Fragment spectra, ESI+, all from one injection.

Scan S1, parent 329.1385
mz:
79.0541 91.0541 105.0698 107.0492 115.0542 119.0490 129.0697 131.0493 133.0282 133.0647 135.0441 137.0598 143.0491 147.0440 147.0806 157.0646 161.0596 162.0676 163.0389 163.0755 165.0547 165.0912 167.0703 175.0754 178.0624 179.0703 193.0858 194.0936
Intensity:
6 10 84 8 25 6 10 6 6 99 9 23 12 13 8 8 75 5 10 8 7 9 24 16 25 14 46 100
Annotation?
The ion is C19H21O5+. Eluted at 337 s.
Fragment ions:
  194.0936: C11H14O3+•
  193.0858: C11H13O3+
  179.0703: C10H11O3+
  178.0624: C10H10O3+•
  175.0754: C11H11O2+
  167.0703: C9H11O3+
  165.0912: C10H13O2+
  165.0547: C9H9O3+
  163.0755: C10H11O2+
  163.0389: C9H7O3+
  161.0596: C10H9O2+
  157.0646: C11H9O+
  147.0806: C10H11O+
  147.0440: C9H7O2+
  143.0491: C10H7O+
  137.0598: C8H9O2+
  135.0441: C8H7O2+
  133.0647: C9H9O+
  133.0282: C8H5O2+
  131.0493: C9H7O+
  129.0697: C10H9+
  119.0490: C8H7O+
  115.0542: C9H7+
  107.0492: C7H7O+
  105.0698: C8H9+
  91.0541: C7H7+
  79.0541: C6H7+

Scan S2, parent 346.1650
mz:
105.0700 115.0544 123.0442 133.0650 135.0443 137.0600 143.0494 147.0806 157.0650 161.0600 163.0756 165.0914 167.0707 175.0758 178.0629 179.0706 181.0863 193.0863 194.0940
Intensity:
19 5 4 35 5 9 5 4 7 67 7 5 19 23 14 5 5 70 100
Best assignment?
The ion is C19H24NO5+. Eluted at 336 s.
Fragment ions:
  194.0940: C11H14O3+•
  193.0863: C11H13O3+
  181.0863: C10H13O3+
  179.0706: C10H11O3+
  178.0629: C10H10O3+•
  175.0758: C11H11O2+
  167.0707: C9H11O3+
  165.0914: C10H13O2+
  163.0756: C10H11O2+
  161.0600: C10H9O2+
  157.0650: C11H9O+
  147.0806: C10H11O+
  143.0494: C10H7O+
  137.0600: C8H9O2+
  135.0443: C8H7O2+
  133.0650: C9H9O+
  123.0442: C7H7O2+
  115.0544: C9H7+
  105.0700: C8H9+

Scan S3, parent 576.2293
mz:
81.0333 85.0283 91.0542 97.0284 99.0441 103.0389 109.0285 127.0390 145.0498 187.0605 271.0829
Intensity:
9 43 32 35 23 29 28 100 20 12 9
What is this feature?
Likely formula C25H34O14 ([M+NH4]+, ion C25H38NO14+). Class: Saccharolipids. Eluted at 339 s.
Fragment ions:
  187.0605: C8H11O5+
  145.0498: C6H9O4+
  127.0390: C6H7O3+
  109.0285: C6H5O2+
  103.0389: C4H7O3+
  99.0441: C5H7O2+
  97.0284: C5H5O2+
  91.0542: C7H7+
  85.0283: C4H5O2+
  81.0333: C5H5O+

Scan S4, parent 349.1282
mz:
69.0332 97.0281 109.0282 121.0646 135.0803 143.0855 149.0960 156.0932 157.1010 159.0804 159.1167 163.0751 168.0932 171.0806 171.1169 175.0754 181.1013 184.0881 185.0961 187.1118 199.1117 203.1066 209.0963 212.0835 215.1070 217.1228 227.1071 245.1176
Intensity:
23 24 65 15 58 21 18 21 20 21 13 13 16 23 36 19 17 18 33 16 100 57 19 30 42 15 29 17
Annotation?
The ion is C18H21O7+. Eluted at 337 s.
Fragment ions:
  245.1176: C15H17O3+
  227.1071: C15H15O2+
  217.1228: C14H17O2+
  215.1070: C14H15O2+
  212.0835: C14H12O2+•
  209.0963: C15H13O+
  203.1066: C13H15O2+
  199.1117: C14H15O+
  187.1118: C13H15O+
  185.0961: C13H13O+
  184.0881: C13H12O+•
  181.1013: C14H13+
  175.0754: C11H11O2+
  171.1169: C13H15+
  171.0806: C12H11O+
  168.0932: C13H12+•
  163.0751: C10H11O2+
  159.1167: C12H15+
  159.0804: C11H11O+
  157.1010: C12H13+
  156.0932: C12H12+•
  149.0960: C10H13O+
  143.0855: C11H11+
  135.0803: C9H11O+
  121.0646: C8H9O+
  109.0282: C6H5O2+
  97.0281: C5H5O2+
  69.0332: C4H5O+

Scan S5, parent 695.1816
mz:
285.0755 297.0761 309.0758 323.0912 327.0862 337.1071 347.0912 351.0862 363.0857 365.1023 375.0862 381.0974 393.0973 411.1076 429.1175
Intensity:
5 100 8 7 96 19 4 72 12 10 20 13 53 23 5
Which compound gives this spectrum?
Likely formula C31H34O18 ([M+H]+, ion C31H35O18+). Class: Flavonoids. Eluted at 337 s.
Fragment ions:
  429.1175: C22H21O9+
  411.1076: C22H19O8+
  393.0973: C22H17O7+
  381.0974: C21H17O7+
  375.0862: C22H15O6+
  365.1023: C21H17O6+
  363.0857: C21H15O6+
  351.0862: C20H15O6+
  347.0912: C21H15O5+
  337.1071: C20H17O5+
  327.0862: C18H15O6+
  323.0912: C19H15O5+
  309.0758: C18H13O5+
  297.0761: C17H13O5+
  285.0755: C16H13O5+

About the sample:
Species: Piper
Acquired on: Orbitrap ID-X
Preparation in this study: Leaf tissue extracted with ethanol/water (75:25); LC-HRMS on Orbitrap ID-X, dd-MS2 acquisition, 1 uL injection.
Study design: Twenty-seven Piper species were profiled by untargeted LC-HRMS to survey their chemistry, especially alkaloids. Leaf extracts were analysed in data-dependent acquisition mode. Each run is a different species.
Material: leaf
Method: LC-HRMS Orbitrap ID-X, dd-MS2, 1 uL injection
Extract: ethanol/water 75:25
Data set: Piper Plants LC-HRMS Screening
Tags: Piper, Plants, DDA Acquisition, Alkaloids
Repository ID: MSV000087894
